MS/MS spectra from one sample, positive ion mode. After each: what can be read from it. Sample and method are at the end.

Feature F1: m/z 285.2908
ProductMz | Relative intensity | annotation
240.233 | 100 | C15H30NO+
285.291 | 25 | C17H37N2O+ (precursor)
241.236 | 13 | 
Assignment: Composition C17H37N2O+; not identified further. Confidence 0.99. Retention time: 307 s. CE 30.
Structure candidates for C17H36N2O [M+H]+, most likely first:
  N-[3-(Dimethylamino)propyl]dodecanamide, CCCCCCCCCCCC(=O)NCCCN(C)C (0.42)
  N-[3-(ethylamino)propyl]dodecanamide, CCCCCCCCCCCC(=O)NCCCNCC (0.06)
  N-[2-(dimethylamino)ethyl]tridecanamide, CCCCCCCCCCCCC(=O)NCCN(C)C (0.05)
  other (0.47)

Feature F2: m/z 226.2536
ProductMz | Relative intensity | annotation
226.254 | 100 | C15H32N+ (precursor)
69.070 | 15 | C5H9+
83.086 | 11 | C6H11+
97.101 | 8 | C7H13+
57.070 | 7 | C4H9+
81.070 | 7 | C6H9+
163.148 | 7 | 
55.055 | 7 | C4H7+
123.163 | 6 | 
86.096 | 6 | C5H12N+
81.053 | 5 | 
Assignment: C15H32N+; most likely C15H31N as [M+H]+. No structure assigned. Confidence 0.91. Retention time: 308 s. CE 30.
Structure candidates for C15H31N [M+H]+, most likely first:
  2-methyl-6-nonylpiperidine, CCCCCCCCCC1CCCC(C)N1 (0.27)
  Pyrrolidine, 2-butyl-5-heptyl-, (2R,5R)-rel-, CCCCCCCC1CCC(CCCC)N1 (0.09)
  2,6-dipentylpiperidine, CCCCCC1CCCC(CCCCC)N1 (0.04)
  2-hexyl-5-pentylpyrrolidine, CCCCCCC1CCC(CCCCC)N1 (0.04)
  other (0.56)

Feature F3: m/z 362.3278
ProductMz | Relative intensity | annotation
256.264 | 100 | C16H34NO+
362.328 | 96 | C20H44NO4+ (precursor)
257.268 | 11 | 
300.292 | 11 | 
344.317 | 11 | C20H42NO3+
88.076 | 5 | C4H10NO+
102.091 | 4 | C5H12NO+
Assignment: C20H44NO4+; most likely C20H43NO4 as [M+H]+. No structure assigned. Confidence 0.98. Retention time: 309 s. CE 30.
Structure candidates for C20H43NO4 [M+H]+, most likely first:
  CCCCCCCCCCCCN(CCO)CCOCCOCCO (in silico) (0.15)
  CCCCCCCCCCCCN(CCOCCO)CCOCCO (0.06)
  other (0.79)

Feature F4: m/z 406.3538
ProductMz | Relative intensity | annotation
406.354 | 100 | C22H48NO5+ (precursor)
300.291 | 79 | C18H38NO2+
344.317 | 42 | C20H42NO3+
301.294 | 11 | 
345.321 | 6 | 
360.325 | 6 | 
Assignment: Composition C22H48NO5+; not identified further. Confidence 0.99. Retention time: 310 s. CE 30.

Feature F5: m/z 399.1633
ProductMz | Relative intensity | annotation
209.079 | 100 | C9H14NaO4+
295.117 | 74 | C15H19O6+
399.165 | 70 | C17H28NaO9+ (precursor)
213.074 | 52 | C8H14NaO5+
299.110 | 39 | 
264.269 | 32 | 
184.075 | 29 | 
Assignment: C17H28NaO9+; most likely C17H28O9 as [M+Na]+. No structure assigned. Likely class: Carboxylic acids and derivatives. Confidence 0.97. Retention time: 311 s. CE 30.
Structure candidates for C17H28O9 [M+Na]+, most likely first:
  COC(=O)CC(C)OC(=O)CC(C)OC(=O)CC(C)OC(=O)CC(C)O (in silico) (0.20)
  other (0.80)

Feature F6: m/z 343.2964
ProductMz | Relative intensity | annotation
240.233 | 100 | C15H30NO+
241.237 | 10 | 
Assignment: Composition C19H39N2O3+; not identified further. Confidence 1.00. Retention time: 315 s. CE 30.

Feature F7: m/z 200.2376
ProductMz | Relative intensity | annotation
200.238 | 100 | C13H30N+ (precursor)
57.070 | 22 | C4H9+
71.086 | 16 | C5H11+
85.102 | 7 | C6H13+
114.972 | 6 | 
74.097 | 5 | C4H12N+
69.070 | 3 | C5H9+
Assignment: Composition C13H30N+; not identified further. Confidence 1.00. Retention time: 316 s. CE 30.

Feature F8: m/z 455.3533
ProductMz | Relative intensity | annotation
109.102 | 100 | C8H13+
123.118 | 100 | C9H15+
95.086 | 90 | C7H11+
135.118 | 77 | C10H15+
121.102 | 65 | C9H13+
184.133 | 56 | 
187.149 | 54 | C14H19+
186.834 | 49 | 
189.165 | 49 | C14H21+
117.846 | 47 | 
88.029 | 44 | 
Assignment: Composition C30H47O3+; not identified further. Confidence 0.98. Retention time: 319 s. CE 30.
Structure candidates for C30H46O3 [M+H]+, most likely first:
  Alstonic acid B, CC(C)C1CCC2C1(C)CCC1(C)C3=CCC4C(C)(C)C(=O)C3(CCC21C)C4(C)CC(=O)O (0.11)
  other (0.89)

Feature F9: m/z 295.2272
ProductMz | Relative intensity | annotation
71.086 | 100 | C5H11+
277.217 | 93 | C18H29O2+
99.081 | 84 | C6H11O+
67.055 | 71 | C5H7+
97.101 | 65 | C7H13+
107.086 | 64 | C8H11+
95.086 | 59 | C7H11+
81.070 | 57 | C6H9+
83.086 | 53 | C6H11+
295.227 | 46 | C18H31O3+ (precursor)
109.101 | 46 | C8H13+
125.097 | 45 | C8H13O+
121.102 | 38 | C9H13+
93.070 | 33 | C7H9+
57.070 | 31 | C4H9+
151.112 | 31 | C10H15O+
79.054 | 31 | C6H7+
163.112 | 30 | C11H15O+
147.118 | 28 | C11H15+
204.248 | 26 | 
127.112 | 26 | C8H15O+
133.102 | 25 | C10H13+
Assignment: Composition C18H31O3+; not identified further. Confidence 1.00. Retention time: 321 s. CE 30.

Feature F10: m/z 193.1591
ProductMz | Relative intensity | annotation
175.149 | 100 | C13H19+
193.159 | 84 | C13H21O+ (precursor)
95.086 | 64 | C7H11+
81.070 | 43 | C6H9+
133.101 | 41 | C10H13+
119.086 | 40 | C9H11+
135.044 | 35 | 
109.101 | 28 | C8H13+
107.086 | 28 | C8H11+
93.070 | 26 | C7H9+
149.132 | 25 | C11H17+
67.054 | 22 | C5H7+
147.117 | 21 | C11H15+
105.070 | 18 | C8H9+
135.117 | 18 | C10H15+
71.050 | 16 | C4H7O+
121.102 | 14 | C9H13+
97.065 | 13 | C6H9O+
91.055 | 12 | C7H7+
111.081 | 12 | C7H11O+
137.096 | 10 | C9H13O+
85.065 | 10 | C5H9O+
Assignment: Composition C13H21O+; not identified further. Possibly formed in the source. Confidence 1.00. Retention time: 323 s. CE 30.

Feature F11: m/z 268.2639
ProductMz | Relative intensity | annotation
268.264 | 100 | C17H34NO+ (precursor)
100.076 | 18 | C5H10NO+
86.060 | 7 | C4H8NO+
97.101 | 2 | C7H13+
57.070 | 2 | C4H9+
73.983 | 2 | 
68.033 | 2 | 
71.085 | 2 | C5H11+
Assignment: Composition C17H34NO+; not identified further. Confidence 1.00. Retention time: 325 s. CE 30.

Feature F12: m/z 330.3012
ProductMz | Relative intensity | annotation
87.044 | 100 | C4H7O2+
330.301 | 75 | C19H40NO3+ (precursor)
270.280 | 60 | C17H36NO+
88.076 | 36 | C4H10NO+
148.097 | 10 | C6H14NO3+
123.117 | 9 | C9H15+
81.070 | 7 | C6H9+
71.086 | 7 | C5H11+
85.101 | 7 | C6H13+
284.259 | 6 | C17H34NO2+
102.050 | 6 | 
73.028 | 6 | C3H5O2+
96.054 | 5 | 
Assignment: Composition C19H40NO3+; not identified further. Confidence 0.98. Retention time: 327 s. CE 30.
Structure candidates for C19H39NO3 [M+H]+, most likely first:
  CCCCCCCCCCCCCN(CCO)CCOC(C)=O (in silico) (0.14)
  other (0.86)

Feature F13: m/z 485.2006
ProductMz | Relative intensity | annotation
295.117 | 100 | C13H20NaO6+
485.201 | 82 | C21H34NaO11+ (precursor)
299.112 | 71 | C14H19O7+
381.154 | 52 | C17H26NaO8+
213.075 | 50 | 
281.103 | 37 | C14H17O6+
209.078 | 33 | 
385.146 | 30 | 
195.064 | 22 | C8H12NaO4+
54.980 | 20 | NaO2+
350.275 | 19 | 
Assignment: C21H34NaO11+; most likely C21H34O11 as [M+Na]+. No structure assigned. Likely class: Carboxylic acids and derivatives. Confidence 1.00. Retention time: 327 s. CE 30.
Structure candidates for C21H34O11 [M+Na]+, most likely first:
  COC(=O)CC(C)OC(=O)CC(C)OC(=O)CC(C)OC(=O)CC(C)OC(=O)CC(C)O (in silico) (0.23)
  other (0.77)

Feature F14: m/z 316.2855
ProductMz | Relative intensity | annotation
316.284 | 100 | C18H38NO3+ (precursor)
106.087 | 68 | C4H12NO2+
270.280 | 32 | C17H36NO+
57.070 | 30 | C4H9+
88.076 | 27 | C4H10NO+
71.086 | 21 | C5H11+
244.264 | 16 | C15H34NO+
85.101 | 14 | C6H13+
73.029 | 13 | C3H5O2+
60.045 | 7 | C2H6NO+
102.091 | 6 | C5H12NO+
123.117 | 5 | C9H15+
134.082 | 5 | C5H12NO3+
70.065 | 5 | C4H8N+
271.283 | 4 | 
58.065 | 4 | C3H8N+
298.275 | 4 | C18H36NO2+
256.264 | 4 | C16H34NO+
87.044 | 4 | C4H7O2+
81.070 | 3 | C6H9+
202.108 | 3 | 
Assignment: Composition C18H38NO3+; not identified further. Confidence 0.96. Retention time: 328 s. CE 30.

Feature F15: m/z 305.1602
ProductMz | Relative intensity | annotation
129.019 | 100 | C5H5O4+
185.082 | 22 | C9H13O4+
159.939 | 19 | 
Assignment: Composition C14H25O7+; not identified further. Likely class: Carboxylic acids and derivatives. Confidence 0.93. Retention time: 330 s. CE 30.
Structure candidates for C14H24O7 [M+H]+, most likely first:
  5-butoxy-3-butoxycarbonyl-3-hydroxy-5-oxopentanoic acid, CCCCOC(=O)CC(O)(CC(=O)O)C(=O)OCCCC (0.10)
  2-[2-(2-ethylhexoxy)-2-oxoethyl]-2-hydroxybutanedioic acid, CCCCC(CC)COC(=O)CC(O)(CC(=O)O)C(=O)O (0.05)
  1,3-Dibutyl citrate, CCCCOC(=O)CC(O)(CC(=O)OCCCC)C(=O)O (0.04)
  other (0.81)

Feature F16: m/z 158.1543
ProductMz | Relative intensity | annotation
158.154 | 100 | C9H20NO+ (precursor)
102.092 | 40 | C5H12NO+
46.029 | 16 | CH4NO+
57.070 | 15 | C4H9+
116.962 | 5 | 
114.972 | 5 | 
55.934 | 2 | 
134.973 | 2 | 
Assignment: C9H20NO+; most likely C9H19NO as [M+H]+. No structure assigned. Confidence 0.96. Retention time: 331 s. CE 30.

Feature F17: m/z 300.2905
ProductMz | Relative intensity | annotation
282.280 | 100 | C18H36NO+
300.290 | 25 | C18H38NO2+ (precursor)
244.265 | 16 | C15H34NO+
57.070 | 13 | C4H9+
283.283 | 13 | 
62.060 | 9 | C2H8NO+
74.061 | 9 | C3H8NO+
193.796 | 9 | 
Assignment: Composition C18H38NO2+; not identified further. Confidence 1.00. Retention time: 337 s. CE 30.
Structure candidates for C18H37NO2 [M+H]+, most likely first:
  3-dehydro-sphinganine, CCCCCCCCCCCCCCCC(=O)C(N)CO (0.20)
  other (0.80)

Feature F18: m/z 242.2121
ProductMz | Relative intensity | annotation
95.086 | 100 | C7H11+
109.101 | 58 | C8H13+
81.070 | 54 | C6H9+
83.086 | 46 | C6H11+
97.102 | 44 | C7H13+
133.101 | 29 | C10H13+
Assignment: Composition C14H28NO2+; not identified further. Confidence 1.00. Retention time: 337 s. CE 30.

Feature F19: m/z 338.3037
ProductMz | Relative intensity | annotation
338.302 | 100 | C19H41NNaO2+ (precursor)
83.086 | 32 | C6H11+
97.101 | 26 | C7H13+
69.070 | 25 | C5H9+
57.070 | 22 | C4H9+
95.086 | 19 | C7H11+
81.070 | 19 | C6H9+
71.086 | 17 | C5H11+
111.117 | 14 | C8H15+
109.101 | 13 | C8H13+
135.117 | 12 | C10H15+
114.092 | 11 | C6H12NO+
100.076 | 10 | C5H10NO+
121.101 | 10 | C9H13+
149.133 | 9 | C11H17+
85.101 | 9 | C6H13+
67.054 | 9 | C5H7+
111.081 | 9 | C7H11O+
303.305 | 8 | 
55.054 | 8 | C4H7+
123.117 | 7 | C9H15+
97.065 | 7 | C6H9O+
Assignment: Composition C19H41NNaO2+; not identified further. Another ion of the same compound would help confirm this. Confidence 0.98. Retention time: 343 s. CE 30.

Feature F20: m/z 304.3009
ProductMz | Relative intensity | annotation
304.301 | 100 | C21H38N+ (precursor)
91.054 | 50 | C7H7+
212.238 | 41 | C14H30N+
58.065 | 19 | C3H8N+
213.239 | 3 | 
118.030 | 2 | 
Assignment: Composition C21H38N+; not identified further. Likely class: Benzene and substituted derivatives. Confidence 1.00. Retention time: 344 s. CE 30.

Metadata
MS platform: Thermo Orbitrap Exploris 120
Strain: isolate GR1
Material: sterilized milk culture
Group: thermophile
Method: positive ion mode
Treatment: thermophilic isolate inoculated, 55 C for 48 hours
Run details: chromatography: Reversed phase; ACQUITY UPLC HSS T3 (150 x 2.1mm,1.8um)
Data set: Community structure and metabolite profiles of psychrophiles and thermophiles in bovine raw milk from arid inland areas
